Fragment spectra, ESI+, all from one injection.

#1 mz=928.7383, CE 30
97.1011 = 23 (C7H13+); 105.0694 = 60 (C8H9+); 107.0856 = 41 (C8H11+); 109.1007 = 57 (C8H13+); 117.0695 = 72 (C9H9+); 119.0851 = 92 (C9H11+); 121.1011 = 61 (C9H13+); 129.0698 = 30 (C10H9+); 131.0854 = 81 (C10H11+); 133.1010 = 70 (C10H13+); 135.1172 = 41 (C10H15+); 145.1010 = 59 (C11H13+); 147.1170 = 28 (C11H15+); 149.1326 = 25 (C11H17+); 157.1014 = 23 (C12H13+); 159.1173 = 43 (C12H15+); 161.1324 = 30 (C12H17+); 163.1484 = 25 (C12H19+); 171.1171 = 31 (C13H15+); 173.1328 = 30 (C13H17+); 185.1328 = 38 (C14H17+); 187.1486 = 32 (C14H19+); 197.1326 = 22 (C15H17+); 201.1637 = 85 (C15H21+); 267.2115 = 25; 325.2725 = 80 (C20H37O3+); 609.4876 = 100 (C40H65O4+); 615.5276 = 35
Assignment: Composition C60H98NO6+; not identified further. Class: Glycerolipids. RT 19.8 min.

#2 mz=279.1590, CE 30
78.9635 = 7; 149.0230 = 100 (C8H5O3+); 209.1130 = 7; 258.1569 = 7; 269.1255 = 6
Assignment: Composition C16H23O4+; not identified further. Class: Benzene and substituted derivatives. RT 19.8 min.
Structure candidates for C16H22O4 [M+H]+, most likely first: Dibutyl phthalate, CCCCOC(=O)c1ccccc1C(=O)OCCCC 0.26; Diisobutyl phthalate, CC(C)COC(=O)c1ccccc1C(=O)OCC(C)C 0.04; Octyl hydrogen phthalate, CCCCCCCCOC(=O)c1ccccc1C(=O)O 0.04; not listed 0.66

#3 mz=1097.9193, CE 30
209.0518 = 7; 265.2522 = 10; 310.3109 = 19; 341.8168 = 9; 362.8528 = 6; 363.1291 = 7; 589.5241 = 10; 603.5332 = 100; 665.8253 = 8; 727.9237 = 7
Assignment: Unassigned. RT 19.8 min.

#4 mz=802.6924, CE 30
93.0695 = 36 (C7H9+); 95.0856 = 85 (C7H11+); 97.1011 = 43 (C7H13+); 107.0856 = 35 (C8H11+); 109.1015 = 54 (C8H13+); 111.1163 = 25 (C8H15+); 121.1013 = 52 (C9H13+); 123.1165 = 100 (C9H15+); 124.1205 = 33; 133.1008 = 30 (C10H13+); 135.1165 = 38 (C10H15+); 137.1324 = 23 (C10H17+); 149.1325 = 25 (C11H17+); 184.0735 = 58; 187.1460 = 24; 289.2532 = 32; 479.4114 = 70; 480.4135 = 91; 503.4107 = 75; 504.4141 = 73; 506.4280 = 47; 534.4611 = 38; 572.4752 = 25; 588.8535 = 21; 600.5087 = 41 (C39H68O4+•); 627.5306 = 28; 628.5347 = 88; 771.5504 = 23
Assignment: Lipid: TG 47:4 (C50H88O6, [M+NH4]+). RT 19.8 min.

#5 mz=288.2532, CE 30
88.0757 = 48 (C4H10NO+); 106.0859 = 100 (C4H12NO2+); 227.2003 = 36 (C14H27O2+); 288.2543 = 21 (C16H34NO3+ (precursor))
Assignment: [M+H]+ of C16H33NO3: Lauryl diethanolamide, CCCCCCCCCCCC(=O)N(CCO)CCO, or an isomer much like it. Class: Fatty Acyls. RT 19.8 min.
Structure candidates for C16H33NO3 [M+H]+, most likely first: Lauryl diethanolamide, CCCCCCCCCCCC(=O)N(CCO)CCO 0.16; not listed 0.84

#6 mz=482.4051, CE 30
88.1120 = 19; 89.0597 = 100; 102.1291 = 14; 133.0859 = 99; 177.1125 = 17; 195.1235 = 14; 203.1951 = 11; 283.1753 = 46 (C12H27O7+)
Assignment: Ion C25H56NO7+, likely [M+NH4]+ of C25H52O7; structure open. Class: Organooxygen compounds. RT 19.8 min.
Structure candidates for C25H52O7 [M+NH4]+, most likely first: CCCCCCCCCCCCCOCCOCCOCCOCCOCCOCCO 0.28; CCCCCCCCCCCC(C)OCCOCCOCCOCCOCCOCCO (in silico) 0.06; not listed 0.66

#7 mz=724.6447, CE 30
81.0698 = 26 (C6H9+); 83.0855 = 19 (C6H11+); 85.0647 = 30 (C5H9O+); 85.1010 = 13 (C6H13+); 95.0853 = 42 (C7H11+); 97.1010 = 22 (C7H13+); 109.1009 = 28 (C8H13+); 111.1164 = 11 (C8H15+); 121.1011 = 9 (C9H13+); 123.1166 = 17 (C9H15+); 127.1117 = 9 (C8H15O+); 135.1166 = 13 (C10H15+); 137.1324 = 9 (C10H17+); 155.1432 = 8 (C10H19O+); 265.2523 = 11 (C18H33O+); 411.3466 = 68 (C25H47O4+); 423.3466 = 81 (C26H47O4+); 425.3622 = 78 (C26H49O4+); 437.3619 = 56 (C27H49O4+); 439.3780 = 60 (C27H51O4+); 451.3784 = 18 (C28H51O4+); 467.4100 = 12 (C29H55O4+); 479.4091 = 34 (C30H55O4+); 507.4407 = 20 (C32H59O4+); 535.4715 = 23 (C34H63O4+); 563.5016 = 17 (C36H67O4+); 605.5504 = 100 (C39H73O4+); 606.5537 = 10
Assignment: triacylglycerol; TG 41:1; C44H82O6; [M+NH4]+. RT 19.8 min.

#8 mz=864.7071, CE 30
91.0542 = 37 (C7H7+); 93.0697 = 55 (C7H9+); 95.0853 = 79 (C7H11+); 97.1010 = 26 (C7H13+); 105.0699 = 25 (C8H9+); 107.0855 = 38 (C8H11+); 109.1009 = 53 (C8H13+); 117.0696 = 34 (C9H9+); 119.0852 = 50 (C9H11+); 121.1009 = 56 (C9H13+); 123.1170 = 31 (C9H15+); 131.0850 = 55 (C10H11+); 133.1014 = 24 (C10H13+); 135.1165 = 34 (C10H15+); 145.1013 = 27 (C11H13+); 147.1175 = 28 (C11H15+); 159.1160 = 34 (C12H15+); 163.1483 = 26 (C12H19+); 173.1320 = 26 (C13H17+); 201.1638 = 40 (C15H21+); 267.2112 = 33 (C20H27+); 285.2450 = 46 (C20H31N+•); 545.4565 = 100 (C35H61O4+); 549.4883 = 35 (C35H65O4+); 551.5006 = 24; 569.4565 = 31 (C37H61O4+); 577.5026 = 29; 605.5229 = 30
Assignment: Composition C55H94NO6+; not identified further. Class: Glycerolipids. RT 19.8 min.

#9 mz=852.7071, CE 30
91.0541 = 36 (C7H7+); 93.0697 = 43 (C7H9+); 95.0853 = 81 (C7H11+); 97.1008 = 21 (C7H13+); 105.0698 = 29 (C8H9+); 107.0852 = 38 (C8H11+); 109.1009 = 57 (C8H13+); 117.0697 = 29 (C9H9+); 119.0851 = 41 (C9H11+); 121.1009 = 58 (C9H13+); 123.1170 = 29 (C9H15+); 131.0850 = 37 (C10H11+); 133.1009 = 31 (C10H13+); 135.1167 = 41 (C10H15+); 145.1011 = 28 (C11H13+); 147.1167 = 18 (C11H15+); 149.1327 = 23 (C11H17+); 159.1170 = 25 (C12H15+); 161.1322 = 32 (C12H17+); 173.1319 = 24 (C13H17+); 201.1636 = 30 (C15H21+); 299.2578 = 22 (C18H35O3+); 533.4567 = 100 (C34H61O4+); 557.4584 = 22; 559.4709 = 45 (C36H63O4+); 561.4876 = 26 (C36H65O4+); 563.5034 = 18 (C36H67O4+); 583.4688 = 20
Assignment: triacylglycerol; TG 51:7; C54H90O6; [M+NH4]+. RT 19.8 min.

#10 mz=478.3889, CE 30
88.1118 = 100 (C5H14N+)
Assignment: Composition C29H52NO4+; not identified further. Class: Steroids and steroid derivatives. RT 19.8 min.

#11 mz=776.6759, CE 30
83.0853 = 31 (C6H11+); 93.0698 = 18 (C7H9+); 95.0854 = 67 (C7H11+); 97.1010 = 25 (C7H13+); 109.1008 = 45 (C8H13+); 121.1007 = 43 (C9H13+); 123.1165 = 41 (C9H15+); 135.1169 = 33 (C10H15+); 137.1328 = 15 (C10H17+); 149.1319 = 24 (C11H17+); 163.1478 = 16 (C12H19+); 261.2215 = 14 (C18H29O+); 477.3952 = 24; 479.4111 = 35; 481.4246 = 39 (C30H57O4+); 491.4070 = 28; 493.4237 = 31 (C31H57O4+); 505.4242 = 49 (C32H57O4+); 507.4397 = 15 (C32H59O4+); 517.4240 = 38 (C33H57O4+); 519.4393 = 81 (C33H59O4+); 531.4451 = 18; 533.4556 = 100 (C34H61O4+); 545.4599 = 19; 547.4728 = 29; 559.4708 = 25 (C36H63O4+); 561.4903 = 24; 601.5149 = 28
Assignment: triacylglycerol; TG 45:3; C48H86O6; [M+NH4]+. RT 19.8 min.

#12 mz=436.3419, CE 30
58.9941 = 10; 74.0964 = 12; 83.0887 = 8; 88.1119 = 25; 123.0804 = 10 (C8H11O+); 149.0234 = 100 (C8H5O3+); 167.0336 = 20 (C8H7O4+); 402.2367 = 8
Assignment: Composition C26H46NO4+; not identified further. Class: Benzene and substituted derivatives. RT 19.8 min.

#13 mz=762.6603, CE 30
81.0697 = 32 (C6H9+); 83.0853 = 36 (C6H11+); 93.0699 = 20 (C7H9+); 95.0852 = 35 (C7H11+); 97.0649 = 16 (C6H9O+); 97.1012 = 24 (C7H13+); 102.1273 = 43; 107.0853 = 23 (C8H11+); 109.1008 = 44 (C8H13+); 111.0805 = 17 (C7H11O+); 121.1009 = 60 (C9H13+); 123.1169 = 30 (C9H15+); 135.1166 = 35 (C10H15+); 149.1330 = 26 (C11H17+); 163.1488 = 17 (C12H19+); 191.1794 = 21 (C14H23+); 209.1897 = 17 (C14H25O+); 223.2056 = 15 (C15H27O+); 283.2269 = 15 (C17H31O3+); 297.2419 = 53 (C18H33O3+); 325.2730 = 52 (C20H37O3+); 477.3938 = 53 (C30H53O4+); 505.4249 = 75 (C32H57O4+); 519.4407 = 100 (C33H59O4+); 533.4556 = 64 (C34H61O4+); 547.4740 = 33; 561.4893 = 22; 575.5059 = 16
Assignment: Composition C47H88NO6+; not identified further. Class: Glycerolipids. RT 19.9 min.

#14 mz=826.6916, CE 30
91.0542 = 15 (C7H7+); 93.0696 = 18 (C7H9+); 95.0853 = 45 (C7H11+); 97.1011 = 14 (C7H13+); 105.0699 = 15 (C8H9+); 107.0856 = 13 (C8H11+); 109.1008 = 27 (C8H13+); 117.0698 = 14 (C9H9+); 119.0857 = 15 (C9H11+); 121.1009 = 36 (C9H13+); 123.1170 = 17 (C9H15+); 131.0851 = 23 (C10H11+); 133.1016 = 16 (C10H13+); 135.1167 = 24 (C10H15+); 145.1014 = 16 (C11H13+); 149.1325 = 11 (C11H17+); 159.1172 = 11 (C12H15+); 161.1326 = 14 (C12H17+); 173.1331 = 12 (C13H17+); 201.1641 = 21 (C15H21+); 257.2120 = 12; 325.2740 = 24 (C20H37O3+); 507.4410 = 100 (C32H59O4+); 541.4241 = 28 (C35H57O4+); 561.4858 = 36 (C36H65O4+); 569.4573 = 11; 583.4726 = 15 (C38H63O4+); 609.4929 = 11
Assignment: [M+NH4]+ of TG 49:6, C52H88O6 (rule-based lipid annotation). Sum composition; the individual chains are not resolved. RT 19.9 min.

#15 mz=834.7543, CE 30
88.1120 = 24; 102.1275 = 100; 589.5186 = 4 (C38H69O4+); 617.5447 = 5
Assignment: Composition C52H100NO6+; not identified further. Class: Glycerolipids. RT 19.9 min.

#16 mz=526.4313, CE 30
61.0793 = 8; 87.9071 = 9; 88.1120 = 21; 89.0595 = 95; 102.1279 = 10; 120.8503 = 8; 126.9883 = 8; 133.0858 = 100; 165.9113 = 8; 177.1128 = 12; 178.8246 = 9; 327.2017 = 28 (C14H31O8+); 412.3694 = 8
Assignment: Composition C27H60NO8+; not identified further. Class: Organooxygen compounds. RT 19.9 min.

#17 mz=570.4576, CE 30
77.9880 = 8; 88.1120 = 17; 89.0595 = 90 (C4H9O2+); 102.9930 = 8; 126.8270 = 8; 133.0857 = 100 (C6H13O3+); 177.1115 = 19 (C8H17O4+); 205.7630 = 8; 371.2285 = 14; 564.4183 = 9
Assignment: Ion C29H64NO9+, likely [M+NH4]+ of C29H60O9; structure open. Class: Organooxygen compounds. RT 19.9 min.
Structure candidates for C29H60O9 [M+NH4]+, most likely first: CCCCCCCCCCCC(C)OCCOCCOCCOCCOCCOCCOCCOCCO 0.26; CCCCCCCCCCCCCOCCOCCOCCOCCOCCOCCOCCOCCO 0.14; CCCCCCCCCCC(CC)OCCOCCOCCOCCOCCOCCOCCOCCO (in silico) 0.04; CCCCCCC(CCCCCC)OCCOCCOCCOCCOCCOCCOCCOCCO (in silico) 0.03; not listed 0.53

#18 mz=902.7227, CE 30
95.0853 = 76 (C7H11+); 105.0697 = 45 (C8H9+); 107.0854 = 46 (C8H11+); 109.1007 = 48 (C8H13+); 117.0694 = 58 (C9H9+); 119.0855 = 66 (C9H11+); 121.1010 = 62 (C9H13+); 123.1171 = 27 (C9H15+); 129.0700 = 27 (C10H9+); 131.0853 = 86 (C10H11+); 133.1011 = 59 (C10H13+); 135.1166 = 37 (C10H15+); 145.1008 = 46 (C11H13+); 147.1163 = 33 (C11H15+); 159.1163 = 42 (C12H15+); 161.1321 = 38 (C12H17+); 171.1167 = 25 (C13H15+); 173.1322 = 37 (C13H17+); 175.1481 = 26 (C13H19+); 185.1329 = 25 (C14H17+); 201.1636 = 75 (C15H21+); 267.2125 = 28; 299.2578 = 65 (C18H35O3+); 325.2742 = 26; 583.4704 = 100 (C38H63O4+); 589.5172 = 41 (C38H69O4+); 603.5082 = 26; 617.5134 = 39 (C39H69O5+)
Assignment: Ion C58H96NO6+, likely [M+NH4]+ of C58H92O6; structure open. Class: Glycerolipids. RT 19.9 min.

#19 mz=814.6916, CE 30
91.0540 = 28 (C7H7+); 93.0697 = 47 (C7H9+); 95.0853 = 86 (C7H11+); 97.1009 = 38 (C7H13+); 105.0701 = 32 (C8H9+); 107.0854 = 40 (C8H11+); 109.1009 = 66 (C8H13+); 119.0852 = 46 (C9H11+); 121.1009 = 69 (C9H13+); 123.1169 = 40 (C9H15+); 131.0853 = 26 (C10H11+); 133.1011 = 31 (C10H13+); 135.1169 = 50 (C10H15+); 145.1006 = 22 (C11H13+); 147.1166 = 29 (C11H15+); 149.1322 = 24 (C11H17+); 159.1169 = 24 (C12H15+); 161.1326 = 61 (C12H17+); 175.1487 = 24 (C13H19+); 297.2411 = 22 (C18H33O3+); 299.2574 = 27 (C18H35O3+); 493.4213 = 25; 495.4411 = 41 (C31H59O4+); 519.4388 = 25 (C33H59O4+); 521.4559 = 100 (C33H61O4+); 529.4264 = 38; 555.4392 = 28 (C36H59O4+); 557.4554 = 61 (C36H61O4+)
Assignment: Lipid: TG 48:5 (C51H88O6, [M+NH4]+). RT 19.9 min.

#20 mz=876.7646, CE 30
95.0854 = 89 (C7H11+); 97.1011 = 42 (C7H13+); 107.0855 = 21 (C8H11+); 109.1014 = 66 (C8H13+); 111.1173 = 27 (C8H15+); 121.1013 = 29 (C9H13+); 123.1165 = 31 (C9H15+); 135.1167 = 33 (C10H15+); 137.1324 = 20 (C10H17+); 147.1167 = 17 (C11H15+); 184.0756 = 16 (C12H10NO+); 217.1578 = 15 (C15H21O+); 233.2289 = 20; 279.2316 = 20 (C18H31O2+); 299.2593 = 14 (C21H33N+•); 561.4911 = 30; 563.5027 = 100 (C36H67O4+); 573.4904 = 20; 575.5039 = 32 (C37H67O4+); 577.4826 = 84 (C36H65O5+); 589.5119 = 60; 591.5017 = 78; 603.5221 = 27 (C38H69NO4+•); 617.5190 = 53
Assignment: Composition C54H102NO7+; not identified further. Class: Glycerolipids. RT 19.9 min.

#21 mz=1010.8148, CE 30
109.1013 = 6 (C8H13+); 121.1020 = 4 (C9H13+); 123.1172 = 4 (C9H15+); 310.3108 = 30 (C20H40NO+); 324.3264 = 4 (C21H42NO+); 589.5186 = 14 (C38H69O4+); 603.5348 = 100 (C39H71O4+); 604.5357 = 10; 617.5500 = 8 (C40H73O4+)
Assignment: Ion C59H113NO9P+, likely [M+H]+ of C59H112NO9P; structure open. Class: Glycerophospholipids. RT 19.9 min.
Structure candidates for C59H112NO9P [M+H]+, most likely first: CCCCCCCCC=CCCCCCCCC(=O)OCC(COP(=O)(O)OCCNC(=O)CCCCCCCCCCCCCCCCC)OC(=O)CCCCCCCC=CCCCCCCCC 0.44; not listed 0.56

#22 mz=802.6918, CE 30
93.0697 = 37 (C7H9+); 95.0853 = 100 (C7H11+); 97.1012 = 34 (C7H13+); 107.0852 = 34 (C8H11+); 109.1008 = 75 (C8H13+); 121.1008 = 59 (C9H13+); 123.1170 = 49 (C9H15+); 133.1012 = 20 (C10H13+); 135.1169 = 71 (C10H15+); 147.1168 = 19 (C11H15+); 149.1322 = 31 (C11H17+); 161.1328 = 18 (C12H17+); 163.1472 = 29 (C12H19+); 184.0735 = 20; 261.2224 = 19; 299.2596 = 20 (C21H33N+•); 481.4251 = 46 (C30H57O4+); 503.4092 = 27 (C32H55O4+); 505.4247 = 32 (C32H57O4+); 507.4406 = 85 (C32H59O4+); 531.4420 = 57; 533.4543 = 28 (C34H61O4+); 535.4729 = 79; 543.4410 = 84 (C35H59O4+); 545.4573 = 47; 557.4554 = 18 (C36H61O4+); 559.4724 = 53 (C36H63O4+); 585.4890 = 31
Assignment: Level 3: TG 47:4 | C50H88O6 | [M+NH4]+. Sum composition; the individual chains are not resolved. RT 19.9 min.

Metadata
Organism or sample type: Caenorhabditis elegans
MS platform: Thermo Orbitrap ID-X Tribrid
Study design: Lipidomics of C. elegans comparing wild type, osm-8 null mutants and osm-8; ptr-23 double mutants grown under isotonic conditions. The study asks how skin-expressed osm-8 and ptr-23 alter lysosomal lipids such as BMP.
Method: positive mode lipidomics, C18
Genotype: wild type
Time: day 1 adult
Material: whole worms (day 1 adults)
Medium: NGM plates with OP50, 51 mM NaCl
Data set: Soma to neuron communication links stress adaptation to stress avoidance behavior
